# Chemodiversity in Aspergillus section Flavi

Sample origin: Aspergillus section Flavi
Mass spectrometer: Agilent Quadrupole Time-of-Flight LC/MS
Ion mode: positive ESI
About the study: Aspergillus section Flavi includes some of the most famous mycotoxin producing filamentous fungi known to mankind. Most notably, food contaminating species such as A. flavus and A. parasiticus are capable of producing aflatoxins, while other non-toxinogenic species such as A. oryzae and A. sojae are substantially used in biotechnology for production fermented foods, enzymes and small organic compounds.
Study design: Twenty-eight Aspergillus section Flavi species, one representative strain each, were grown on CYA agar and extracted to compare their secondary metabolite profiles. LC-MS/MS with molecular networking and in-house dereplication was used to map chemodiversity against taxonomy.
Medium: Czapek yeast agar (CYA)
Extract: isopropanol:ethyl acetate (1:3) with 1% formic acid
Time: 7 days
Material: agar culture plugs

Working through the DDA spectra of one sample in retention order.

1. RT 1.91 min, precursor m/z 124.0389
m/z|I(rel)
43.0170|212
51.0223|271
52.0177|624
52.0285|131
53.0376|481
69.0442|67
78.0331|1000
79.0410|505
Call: [M+H]+ of C6H5NO2. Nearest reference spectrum nicotinic acid, n1cccc(C(=O)O)c1; the fit is partial, so an isomer is as likely. Belongs to Pyridines and derivatives.
Fragment ions: 51.0223 C4H3+ (loss of C2H3NO2); 52.0177 C3H2N+ (loss of C3H4O2); 53.0376 C4H5+ (loss of C2HNO2); 78.0331 C5H4N+ (loss of CH2O2); 79.0410 C5H5N+•

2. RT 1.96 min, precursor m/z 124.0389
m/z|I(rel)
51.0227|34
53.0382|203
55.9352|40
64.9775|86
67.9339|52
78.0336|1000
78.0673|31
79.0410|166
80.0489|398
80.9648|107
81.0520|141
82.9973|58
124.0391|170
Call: Level 3: C6H5NO2 | [M+H]+ | nicotinic acid or isomer | O=C(O)c1cccnc1. (Organoheterocyclic compounds / Pyridines and derivatives).
Fragment ions: 51.0227 C4H3+ (loss of C2H3NO2); 53.0382 C4H5+ (loss of C2HNO2); 78.0336 C5H4N+ (loss of CH2O2); 79.0410 C5H5N+•; 80.0489 C5H6N+ (loss of CO2); 124.0391 C6H6NO2+ precursor

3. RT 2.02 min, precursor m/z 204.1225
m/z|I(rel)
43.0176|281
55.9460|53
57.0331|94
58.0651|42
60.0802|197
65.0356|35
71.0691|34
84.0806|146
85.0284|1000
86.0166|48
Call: C9H17NO4, seen as [M+H]+. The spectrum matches Acetylcarnitine, CC(=O)OC(CC(=O)[O-])C[N+](C)(C)C (MSI level 2). Class: Lipids and lipid-like molecules / Fatty Acyls.
Fragment ions: 43.0176 C2H3O+; 57.0331 C3H5O+; 58.0651 C3H8N+ dimethyliminium; 60.0802 C3H10N+ protonated trimethylamine; 84.0806 C5H10N+; 85.0284 C4H5O2+ acylcarnitine marker

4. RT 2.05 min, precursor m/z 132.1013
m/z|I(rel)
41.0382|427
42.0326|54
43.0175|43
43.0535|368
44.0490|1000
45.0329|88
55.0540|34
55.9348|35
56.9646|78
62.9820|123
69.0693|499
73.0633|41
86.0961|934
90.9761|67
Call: Formula C6H13NO2, ion [M+H]+. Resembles Leucine (CC(C)CC(N)C(=O)O) but not peak for peak; possibly an isomer. The isomer Isoleucine (CCC(C)C(N)C(=O)O) fits about as well. Class: Carboxylic acids and derivatives.
Fragment ions: 41.0382 C3H5+ (loss of C3H9NO2); 43.0535 C3H7+ (loss of C3H7NO2); 44.0490 C2H6N+ (loss of C4H8O2); 69.0693 C5H9+ (loss of CH5NO2); 86.0961 C5H12N+ (loss of CH2O2)

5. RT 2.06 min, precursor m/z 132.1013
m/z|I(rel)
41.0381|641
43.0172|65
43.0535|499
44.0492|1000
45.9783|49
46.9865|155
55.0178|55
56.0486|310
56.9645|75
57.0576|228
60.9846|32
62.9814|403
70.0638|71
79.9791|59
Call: C6H14NO2+; most likely C6H13NO2 as [M+H]+. No structure assigned. Class: Carboxylic acids and derivatives. (p = 0.98).
Fragment ions: 41.0381 C3H5+ (loss of C3H9NO2); 43.0172 C2H3O+ (loss of C4H11NO); 43.0535 C3H7+ (loss of C3H7NO2); 44.0492 C2H6N+ (loss of C4H8O2); 55.0178 C3H3O+ (loss of C3H11NO); 56.0486 C3H6N+ (loss of C3H8O2)
Structure candidates for C6H13NO2 [M+H]+, most likely first: Leucine, CC(C)CC(N)C(=O)O: 48%; none of these: 52%

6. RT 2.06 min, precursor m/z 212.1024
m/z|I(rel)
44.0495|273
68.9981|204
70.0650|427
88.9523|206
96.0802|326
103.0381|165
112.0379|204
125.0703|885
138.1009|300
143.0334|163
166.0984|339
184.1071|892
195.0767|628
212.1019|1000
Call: Composition C9H14N3O3+; not identified further. (p = 0.96).
Fragment ions: 44.0495 C2H6N+; 70.0650 C4H8N+; 96.0802 C6H10N+; 103.0381 C4H7O3+; 125.0703 C6H9N2O+ (loss of C3H5NO2); 184.1071 C8H14N3O2+ (loss of CO); 195.0767 C9H11N2O3+ (loss of NH3); 212.1019 C9H14N3O3+ precursor

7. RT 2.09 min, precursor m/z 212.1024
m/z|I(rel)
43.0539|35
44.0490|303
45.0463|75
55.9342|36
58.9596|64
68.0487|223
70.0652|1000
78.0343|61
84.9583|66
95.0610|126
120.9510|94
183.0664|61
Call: C9H14N3O3+; most likely C9H13N3O3 as [M+H]+. No structure assigned. Class: Carboxylic acids and derivatives. (p = 0.93).
Fragment ions: 44.0490 C2H6N+; 68.0487 C4H6N+; 70.0652 C4H8N+; 78.0343 C5H4N+; 95.0610 C5H7N2+

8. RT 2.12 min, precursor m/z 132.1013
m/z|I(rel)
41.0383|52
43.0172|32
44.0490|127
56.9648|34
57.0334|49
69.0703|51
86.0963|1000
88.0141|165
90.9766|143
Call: C6H14NO2+; most likely C6H13NO2 as [M+H]+. No structure assigned. Class: Carboxylic acids and derivatives. (p = 0.97).
Fragment ions: 41.0383 C3H5+ (loss of C3H9NO2); 44.0490 C2H6N+ (loss of C4H8O2); 57.0334 C3H5O+ (loss of C3H9NO); 69.0703 C5H9+ (loss of CH5NO2); 86.0963 C5H12N+ (loss of CH2O2)
Structure candidates for C6H13NO2 [M+H]+, most likely first: Leucine, CC(C)CC(N)C(=O)O: 43%; Isoleucine, CCC(C)C(N)C(=O)O: 4%; none of these: 53%

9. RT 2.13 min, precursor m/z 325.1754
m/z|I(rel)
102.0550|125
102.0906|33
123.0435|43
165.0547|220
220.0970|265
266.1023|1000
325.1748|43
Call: C16H25N2O5+; most likely C16H25N2O5 as [M]+. No structure assigned. Class: Carboxylic acids and derivatives. (p = 0.97).
Fragment ions: 102.0550 C4H8NO2+; 123.0435 C7H7O2+; 165.0547 C9H9O3+; 220.0970 C12H14NO3+; 266.1023 C13H16NO5+ (loss of C3H9N); 325.1748 C16H25N2O5+ precursor
Structure candidates for C16H25N2O5 [M]+, most likely first: C[N+](C)(C)CC(O)CC(=O)NC(Cc1ccc(O)cc1)C(=O)O (in silico): 22%; none of these: 78%

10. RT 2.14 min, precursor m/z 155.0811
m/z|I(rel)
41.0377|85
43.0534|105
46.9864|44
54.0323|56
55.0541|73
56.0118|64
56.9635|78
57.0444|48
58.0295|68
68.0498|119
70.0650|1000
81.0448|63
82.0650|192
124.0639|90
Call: C7H11N2O2+; most likely C7H10N2O2 as [M+H]+. No structure assigned. Class: Carboxylic acids and derivatives. (p = 0.95).
Fragment ions: 41.0377 C3H5+; 43.0534 C3H7+; 55.0541 C4H7+; 57.0444 C2H5N2+ (loss of C5H6O2); 58.0295 C2H4NO+ (loss of C5H7NO); 68.0498 C4H6N+ (loss of C3H5NO2); 70.0650 C4H8N+ (loss of C3H3NO2); 81.0448 C4H5N2+ (loss of C3H6O2); 82.0650 C5H8N+ (loss of C2H3NO2)
Structure candidates for C7H10N2O2 [M+H]+, most likely first: Cyclo-prolylglycine, O=C1NCC(=O)N2CCCC12: 36%; 3-prop-2-enylpiperazine-2,5-dione, C=CCC1NC(=O)CNC1=O: 15%; 3-propan-2-ylidenepiperazine-2,5-dione, CC(C)=C1NC(=O)CNC1=O: 6%; 6,7,8,8a-tetrahydro-4H-pyrrolo[1,2-a]pyrazine-1,3-dione, O=C1CN2CCCC2C(=O)N1: 3%; none of these: 40%

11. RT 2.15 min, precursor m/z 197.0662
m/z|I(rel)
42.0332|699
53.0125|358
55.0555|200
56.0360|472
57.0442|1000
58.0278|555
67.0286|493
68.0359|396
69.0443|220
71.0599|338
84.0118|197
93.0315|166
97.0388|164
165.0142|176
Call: C7H9N4O3+; most likely C7H8N4O3 as [M+H]+. No structure assigned. (p = 1.00).
Fragment ions: 42.0332 C2H4N+; 53.0125 C2HN2+; 57.0442 C2H5N2+; 58.0278 C2H4NO+; 67.0286 C3H3N2+; 69.0443 C3H5N2+; 71.0599 C3H7N2+; 93.0315 C4H3N3+•; 97.0388 C4H5N2O+
Structure candidates for C7H8N4O3 [M+H]+, most likely first: 1,3-dimethyluric acid, Cn1c(=O)c2[nH]c(=O)[nH]c2n(C)c1=O: 48%; Cn1c(=O)[nH]c(=O)c2[nH]c(=O)n(C)c21: 9%; 8-methoxy-3-methyl-7H-purine-2,6-dione, COc1nc2c([nH]1)c(=O)[nH]c(=O)n2C: 6%; 6,8-dihydroxy-3,7-dimethylpurin-2-one, Cn1c(=O)[nH]c(=O)c2c1[nH]c(=O)n2C: 5%; Cn1c(=O)n(C)c2c(=O)[nH]c(=O)[nH]c21: 4%; none of these: 28%

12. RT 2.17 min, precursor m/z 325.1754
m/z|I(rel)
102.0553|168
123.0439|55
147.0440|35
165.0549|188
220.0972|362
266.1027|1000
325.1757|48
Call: C16H25N2O5+; most likely C16H25N2O5 as [M]+. No structure assigned. Class: Carboxylic acids and derivatives. (p = 0.97).
Fragment ions: 102.0553 C4H8NO2+; 123.0439 C7H7O2+; 165.0549 C9H9O3+; 220.0972 C12H14NO3+; 266.1027 C13H16NO5+ (loss of C3H9N); 325.1757 C16H25N2O5+ precursor
Structure candidates for C16H25N2O5 [M]+, most likely first: C[N+](C)(C)CC(O)CC(=O)NC(Cc1ccc(O)cc1)C(=O)O (in silico): 22%; none of these: 78%

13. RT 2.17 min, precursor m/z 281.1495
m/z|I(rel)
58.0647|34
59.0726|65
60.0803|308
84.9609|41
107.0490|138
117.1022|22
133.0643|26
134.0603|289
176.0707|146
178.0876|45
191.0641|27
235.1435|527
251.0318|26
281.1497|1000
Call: Best ion formula, uncertain: C14H21N2O4+. Class: Carboxylic acids and derivatives. (p = 0.90).
Fragment ions: 58.0647 C3H8N+; 60.0803 C3H10N+; 107.0490 C7H7O+; 117.1022 C5H13N2O+; 133.0643 C9H9O+; 134.0603 C8H8NO+; 176.0707 C10H10NO2+; 235.1435 C13H19N2O2+ (loss of CH2O2); 281.1497 C14H21N2O4+ precursor
Structure candidates for C14H20N2O4 [M+H]+, most likely first: CCC(C)C(N=Cc1c(CO)cnc(C)c1O)C(=O)O: 16%; Val-Tyr, CC(C)C(N)C(=O)NC(Cc1ccc(O)cc1)C(=O)O: 3%; none of these: 81%

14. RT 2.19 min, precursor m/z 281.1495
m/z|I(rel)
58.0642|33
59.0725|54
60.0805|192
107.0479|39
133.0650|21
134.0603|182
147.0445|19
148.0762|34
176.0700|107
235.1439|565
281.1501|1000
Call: Best ion formula, uncertain: C14H21N2O4+. Class: Carboxylic acids and derivatives. (p = 0.90).
Fragment ions: 58.0642 C3H8N+; 60.0805 C3H10N+; 107.0479 C7H7O+; 134.0603 C8H8NO+; 148.0762 C9H10NO+; 176.0700 C10H10NO2+; 235.1439 C13H19N2O2+ (loss of CH2O2); 281.1501 C14H21N2O4+ precursor
Structure candidates for C14H20N2O4 [M+H]+, most likely first: CCC(C)C(N=Cc1c(CO)cnc(C)c1O)C(=O)O: 17%; Val-Tyr, CC(C)C(N)C(=O)NC(Cc1ccc(O)cc1)C(=O)O: 3%; none of these: 80%

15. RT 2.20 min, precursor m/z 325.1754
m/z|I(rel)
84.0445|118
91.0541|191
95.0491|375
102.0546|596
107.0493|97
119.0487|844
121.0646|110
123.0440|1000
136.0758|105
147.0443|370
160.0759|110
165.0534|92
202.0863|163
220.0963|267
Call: Composition C16H25N2O5+; not identified further. (p = 0.91).
Fragment ions: 84.0445 C4H6NO+; 91.0541 C7H7+; 95.0491 C6H7O+; 102.0546 C4H8NO2+; 107.0493 C7H7O+; 119.0487 C8H7O+; 121.0646 C8H9O+; 123.0440 C7H7O2+; 136.0758 C8H10NO+; 147.0443 C9H7O2+; 160.0759 C10H10NO+; 165.0534 C9H9O3+; 220.0963 C12H14NO3+
Structure candidates for C16H25N2O5 [M]+, most likely first: C[N+](C)(C)CC(O)CC(=O)NC(Cc1ccc(O)cc1)C(=O)O (in silico): 22%; none of these: 78%

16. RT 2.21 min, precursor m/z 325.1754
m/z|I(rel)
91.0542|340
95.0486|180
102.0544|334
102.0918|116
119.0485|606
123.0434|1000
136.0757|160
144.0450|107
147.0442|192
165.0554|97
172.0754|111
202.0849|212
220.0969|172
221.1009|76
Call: Composition C16H25N2O5+; not identified further. (p = 0.91).
Fragment ions: 91.0542 C7H7+; 95.0486 C6H7O+; 102.0544 C4H8NO2+; 102.0918 C5H12NO+; 119.0485 C8H7O+; 123.0434 C7H7O2+; 136.0757 C8H10NO+; 144.0450 C9H6NO+; 147.0442 C9H7O2+; 172.0754 C11H10NO+; 220.0969 C12H14NO3+
Structure candidates for C16H25N2O5 [M]+, most likely first: C[N+](C)(C)CC(O)CC(=O)NC(Cc1ccc(O)cc1)C(=O)O (in silico): 22%; none of these: 78%

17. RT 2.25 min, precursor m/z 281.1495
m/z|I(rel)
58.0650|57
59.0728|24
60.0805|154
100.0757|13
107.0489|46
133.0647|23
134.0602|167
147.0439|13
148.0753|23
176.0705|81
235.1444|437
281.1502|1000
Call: Best ion formula, uncertain: C14H21N2O4+. Class: Carboxylic acids and derivatives. (p = 0.90).
Fragment ions: 58.0650 C3H8N+; 60.0805 C3H10N+; 107.0489 C7H7O+; 133.0647 C9H9O+; 134.0602 C8H8NO+; 148.0753 C9H10NO+; 176.0705 C10H10NO2+; 235.1444 C13H19N2O2+ (loss of CH2O2); 281.1502 C14H21N2O4+ precursor
Structure candidates for C14H20N2O4 [M+H]+, most likely first: CCC(C)C(N=Cc1c(CO)cnc(C)c1O)C(=O)O: 17%; Val-Tyr, CC(C)C(N)C(=O)NC(Cc1ccc(O)cc1)C(=O)O: 3%; none of these: 80%

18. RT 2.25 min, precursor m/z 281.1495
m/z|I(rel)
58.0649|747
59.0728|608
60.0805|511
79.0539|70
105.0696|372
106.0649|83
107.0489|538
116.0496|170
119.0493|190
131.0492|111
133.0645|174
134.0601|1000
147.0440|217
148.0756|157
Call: Best ion formula, uncertain: C14H21N2O4+. (p = 0.78).
Fragment ions: 58.0649 C3H8N+; 60.0805 C3H10N+; 79.0539 C6H7+; 105.0696 C8H9+; 106.0649 C7H8N+; 107.0489 C7H7O+; 116.0496 C8H6N+; 119.0493 C8H7O+; 131.0492 C9H7O+; 133.0645 C9H9O+; 134.0601 C8H8NO+; 147.0440 C9H7O2+; 148.0756 C9H10NO+
Structure candidates for C14H21N2O4 [M]+, most likely first: C[N+](C)(C)CC(=O)NC(Cc1ccc(O)cc1)C(=O)O: 12%; none of these: 88%

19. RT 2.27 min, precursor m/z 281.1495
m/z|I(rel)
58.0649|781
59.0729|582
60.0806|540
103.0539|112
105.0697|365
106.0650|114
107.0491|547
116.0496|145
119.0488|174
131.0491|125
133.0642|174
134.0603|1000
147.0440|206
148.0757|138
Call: Best ion formula, uncertain: C14H21N2O4+. (p = 0.78).
Fragment ions: 58.0649 C3H8N+; 60.0806 C3H10N+; 103.0539 C8H7+; 105.0697 C8H9+; 106.0650 C7H8N+; 107.0491 C7H7O+; 116.0496 C8H6N+; 119.0488 C8H7O+; 131.0491 C9H7O+; 133.0642 C9H9O+; 134.0603 C8H8NO+; 147.0440 C9H7O2+; 148.0757 C9H10NO+
Structure candidates for C14H21N2O4 [M]+, most likely first: C[N+](C)(C)CC(=O)NC(Cc1ccc(O)cc1)C(=O)O: 12%; none of these: 88%

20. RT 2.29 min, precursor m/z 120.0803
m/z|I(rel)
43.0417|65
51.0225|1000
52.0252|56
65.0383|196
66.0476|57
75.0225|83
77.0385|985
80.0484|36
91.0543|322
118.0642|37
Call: Composition C8H10N+; not identified further. Class: Benzene and substituted derivatives. Possibly formed in the source. (p = 1.00).
Fragment ions: 51.0225 C4H3+ (loss of C4H7N); 65.0383 C5H5+ (loss of C3H5N); 77.0385 C6H5+ (loss of C2H5N); 91.0543 C7H7+ (loss of CH3N)

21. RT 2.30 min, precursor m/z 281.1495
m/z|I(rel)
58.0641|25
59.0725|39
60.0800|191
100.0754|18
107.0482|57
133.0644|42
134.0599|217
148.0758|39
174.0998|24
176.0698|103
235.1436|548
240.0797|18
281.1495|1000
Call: Best ion formula, uncertain: C14H21N2O4+. Class: Carboxylic acids and derivatives. (p = 0.90).
Fragment ions: 58.0641 C3H8N+; 60.0800 C3H10N+; 107.0482 C7H7O+; 133.0644 C9H9O+; 134.0599 C8H8NO+; 148.0758 C9H10NO+; 176.0698 C10H10NO2+; 235.1436 C13H19N2O2+ (loss of CH2O2); 281.1495 C14H21N2O4+ precursor
Structure candidates for C14H20N2O4 [M+H]+, most likely first: CCC(C)C(N=Cc1c(CO)cnc(C)c1O)C(=O)O: 17%; Val-Tyr, CC(C)C(N)C(=O)NC(Cc1ccc(O)cc1)C(=O)O: 3%; none of these: 80%

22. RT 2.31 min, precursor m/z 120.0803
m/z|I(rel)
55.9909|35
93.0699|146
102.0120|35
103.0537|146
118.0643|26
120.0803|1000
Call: Composition C8H10N+; not identified further. Possibly formed in the source. (p = 1.00).
Fragment ions: 93.0699 C7H9+ (loss of HCN); 103.0537 C8H7+ (loss of NH3); 120.0803 C8H10N+ precursor

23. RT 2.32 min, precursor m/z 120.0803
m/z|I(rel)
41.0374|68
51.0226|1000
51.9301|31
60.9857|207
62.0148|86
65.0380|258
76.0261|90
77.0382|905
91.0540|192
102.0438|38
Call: Composition C8H10N+; not identified further. Class: Benzene and substituted derivatives. Possibly formed in the source. (p = 1.00).
Fragment ions: 51.0226 C4H3+ (loss of C4H7N); 65.0380 C5H5+ (loss of C3H5N); 77.0382 C6H5+ (loss of C2H5N); 91.0540 C7H7+ (loss of CH3N)

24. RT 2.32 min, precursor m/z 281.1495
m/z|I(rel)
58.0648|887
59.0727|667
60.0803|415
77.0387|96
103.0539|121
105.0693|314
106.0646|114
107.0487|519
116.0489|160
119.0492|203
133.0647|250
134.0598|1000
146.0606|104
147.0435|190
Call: Best ion formula, uncertain: C14H21N2O4+. (p = 0.78).
Fragment ions: 58.0648 C3H8N+; 60.0803 C3H10N+; 77.0387 C6H5+; 103.0539 C8H7+; 105.0693 C8H9+; 106.0646 C7H8N+; 107.0487 C7H7O+; 116.0489 C8H6N+; 119.0492 C8H7O+; 133.0647 C9H9O+; 134.0598 C8H8NO+; 146.0606 C9H8NO+; 147.0435 C9H7O2+
Structure candidates for C14H21N2O4 [M]+, most likely first: C[N+](C)(C)CC(=O)NC(Cc1ccc(O)cc1)C(=O)O: 12%; none of these: 88%

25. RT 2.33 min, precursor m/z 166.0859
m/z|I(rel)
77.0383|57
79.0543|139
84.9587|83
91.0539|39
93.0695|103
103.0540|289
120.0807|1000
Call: C9H11NO2, seen as [M+H]+. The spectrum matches Phenylalanine, NC(Cc1ccccc1)C(=O)O (MSI level 2). (Organic acids and derivatives > Carboxylic acids and derivatives).
Fragment ions: 77.0383 C6H5+ phenyl; 79.0543 C6H7+ from *c1ccccc1; 91.0539 C7H7+ benzyl/tropylium; 93.0695 C7H9+ from *Cc1ccccc1; 103.0540 C8H7+ (loss of CH5NO2); 120.0807 C8H10N+ phenylalanine immonium

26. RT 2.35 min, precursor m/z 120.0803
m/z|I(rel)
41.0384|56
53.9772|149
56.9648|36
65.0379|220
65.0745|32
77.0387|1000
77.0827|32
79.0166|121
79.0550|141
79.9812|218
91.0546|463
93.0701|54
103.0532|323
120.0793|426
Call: Composition C8H10N+; not identified further. Possibly formed in the source. (p = 0.92).
Fragment ions: 41.0384 C3H5+ (loss of C5H5N); 65.0379 C5H5+ (loss of C3H5N); 77.0387 C6H5+ (loss of C2H5N); 91.0546 C7H7+ (loss of CH3N); 93.0701 C7H9+ (loss of HCN); 103.0532 C8H7+ (loss of NH3); 120.0793 C8H10N+ precursor

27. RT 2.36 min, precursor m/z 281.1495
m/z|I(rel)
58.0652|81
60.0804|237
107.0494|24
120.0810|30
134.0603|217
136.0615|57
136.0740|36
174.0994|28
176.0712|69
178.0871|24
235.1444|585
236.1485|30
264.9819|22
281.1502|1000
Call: Best ion formula, uncertain: C14H21N2O4+. Class: Carboxylic acids and derivatives. (p = 0.90).
Fragment ions: 58.0652 C3H8N+; 60.0804 C3H10N+; 107.0494 C7H7O+; 120.0810 C8H10N+; 134.0603 C8H8NO+; 235.1444 C13H19N2O2+ (loss of CH2O2); 281.1502 C14H21N2O4+ precursor
Structure candidates for C14H20N2O4 [M+H]+, most likely first: CCC(C)C(N=Cc1c(CO)cnc(C)c1O)C(=O)O: 16%; Val-Tyr, CC(C)C(N)C(=O)NC(Cc1ccc(O)cc1)C(=O)O: 3%; none of these: 81%

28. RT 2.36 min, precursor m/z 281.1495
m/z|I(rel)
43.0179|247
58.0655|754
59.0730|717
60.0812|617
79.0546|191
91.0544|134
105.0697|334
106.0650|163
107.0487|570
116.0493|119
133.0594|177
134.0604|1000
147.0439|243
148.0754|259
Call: Best ion formula, uncertain: C14H21N2O4+. (p = 0.78).
Fragment ions: 43.0179 C2H3O+; 58.0655 C3H8N+; 60.0812 C3H10N+; 79.0546 C6H7+; 91.0544 C7H7+; 105.0697 C8H9+; 106.0650 C7H8N+; 107.0487 C7H7O+; 116.0493 C8H6N+; 133.0594 C4H9N2O3+; 134.0604 C8H8NO+; 147.0439 C9H7O2+; 148.0754 C9H10NO+
Structure candidates for C14H21N2O4 [M]+, most likely first: C[N+](C)(C)CC(=O)NC(Cc1ccc(O)cc1)C(=O)O: 12%; none of these: 88%

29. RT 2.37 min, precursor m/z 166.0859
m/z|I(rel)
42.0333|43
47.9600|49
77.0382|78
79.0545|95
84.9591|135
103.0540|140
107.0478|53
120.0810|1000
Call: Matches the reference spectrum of Phenylalanine. Formula C9H11NO2, ion [M+H]+, structure NC(Cc1ccccc1)C(=O)O. Class: Organic acids and derivatives / Carboxylic acids and derivatives.
Fragment ions: 77.0382 C6H5+ phenyl; 79.0545 C6H7+ from *c1ccccc1; 103.0540 C8H7+ (loss of CH5NO2); 120.0810 C8H10N+ phenylalanine immonium

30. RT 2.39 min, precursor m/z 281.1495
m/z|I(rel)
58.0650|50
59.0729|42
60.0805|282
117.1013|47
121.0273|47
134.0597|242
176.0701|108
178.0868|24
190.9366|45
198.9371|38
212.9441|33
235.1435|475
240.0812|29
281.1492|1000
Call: Best ion formula, uncertain: C14H21N2O4+. (p = 0.55).
Fragment ions: 58.0650 C3H8N+; 60.0805 C3H10N+; 117.1013 C5H13N2O+; 121.0273 C7H5O2+; 134.0597 C8H8NO+; 176.0701 C10H10NO2+; 235.1435 C13H19N2O2+ (loss of CH2O2); 281.1492 C14H21N2O4+ precursor
